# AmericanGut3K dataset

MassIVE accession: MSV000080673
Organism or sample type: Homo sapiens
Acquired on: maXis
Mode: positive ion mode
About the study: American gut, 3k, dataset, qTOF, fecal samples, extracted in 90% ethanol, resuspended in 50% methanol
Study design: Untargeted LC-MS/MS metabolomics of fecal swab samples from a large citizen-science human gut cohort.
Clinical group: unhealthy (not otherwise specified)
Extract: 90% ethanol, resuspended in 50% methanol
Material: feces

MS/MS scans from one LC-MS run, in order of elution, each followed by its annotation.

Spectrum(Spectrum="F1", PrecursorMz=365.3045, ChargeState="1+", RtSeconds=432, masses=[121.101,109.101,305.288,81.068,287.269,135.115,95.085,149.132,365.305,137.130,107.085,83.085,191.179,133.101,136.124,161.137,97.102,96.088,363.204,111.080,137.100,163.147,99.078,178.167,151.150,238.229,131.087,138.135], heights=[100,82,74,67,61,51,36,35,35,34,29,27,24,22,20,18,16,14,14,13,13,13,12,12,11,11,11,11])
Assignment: The ion is C23H41O3+. (p = 0.99).
Peaks:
m/z 365.305 precursor
m/z 191.179 C14H23+ (loss of C9H18O3)
m/z 163.147 C12H19+
m/z 149.132 C11H17+
m/z 133.101 C10H13+
m/z 121.101 C9H13+
m/z 111.080 C7H11O+
m/z 109.101 C8H13+
m/z 107.085 C8H11+
m/z 97.102 C7H13+
m/z 95.085 C7H11+
m/z 83.085 C6H11+

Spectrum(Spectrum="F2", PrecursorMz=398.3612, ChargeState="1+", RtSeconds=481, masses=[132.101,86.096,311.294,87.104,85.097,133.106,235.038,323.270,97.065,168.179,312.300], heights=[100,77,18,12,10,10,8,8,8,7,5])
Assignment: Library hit: CCCCCCCCCCCCCCCCCC(=O)NC(CC(C)C)C(=O)O; C24H47NO3; [M+H]+. Chain, branch and double-bond positions are not determined.
Peaks:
m/z 132.101 C6H14NO2+
m/z 86.096 C5H12N+

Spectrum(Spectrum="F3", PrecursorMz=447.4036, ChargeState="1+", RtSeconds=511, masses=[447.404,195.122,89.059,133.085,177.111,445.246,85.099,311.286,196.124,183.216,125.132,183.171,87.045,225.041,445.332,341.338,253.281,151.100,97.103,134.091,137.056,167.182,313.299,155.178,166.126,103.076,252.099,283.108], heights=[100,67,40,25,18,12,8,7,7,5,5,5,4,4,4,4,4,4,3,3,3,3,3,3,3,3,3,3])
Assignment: Ion C26H55O5+, likely [M+H]+ of C26H54O5; structure open. (p = 0.91).
Structure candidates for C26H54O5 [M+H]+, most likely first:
49% 2-[2-[2-(2-octadecoxyethoxy)ethoxy]ethoxy]ethanol, CCCCCCCCCCCCCCCCCCOCCOCCOCCOCCO
51% something else
Peaks:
m/z 447.404 precursor
m/z 195.122 C8H19O5+
m/z 155.178 C11H23+
m/z 125.132 C9H17+

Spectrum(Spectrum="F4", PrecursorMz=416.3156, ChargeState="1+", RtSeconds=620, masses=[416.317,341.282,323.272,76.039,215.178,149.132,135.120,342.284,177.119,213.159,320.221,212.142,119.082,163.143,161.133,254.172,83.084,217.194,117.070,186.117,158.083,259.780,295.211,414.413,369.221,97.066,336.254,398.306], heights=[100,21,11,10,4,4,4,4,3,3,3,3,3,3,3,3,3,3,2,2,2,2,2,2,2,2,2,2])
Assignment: The ion is C26H42NO3+. Likely class: Steroids and steroid derivatives. (p = 1.00).
Peaks:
m/z 416.317 precursor
m/z 398.306 C26H40NO2+ (loss of H2O)
m/z 341.282 C24H37O+ (loss of C2H5NO2)
m/z 336.254 C20H34NO3+ (loss of C6H8)
m/z 323.272 C24H35+ (loss of C2H7NO3)
m/z 320.221 C19H30NO3+ (loss of C7H12)
m/z 217.194 C16H25+ (loss of C10H17NO3)
m/z 212.142 C15H18N+
m/z 161.133 C12H17+
m/z 149.132 C11H17+
m/z 117.070 C9H9+
m/z 76.039 C2H6NO2+
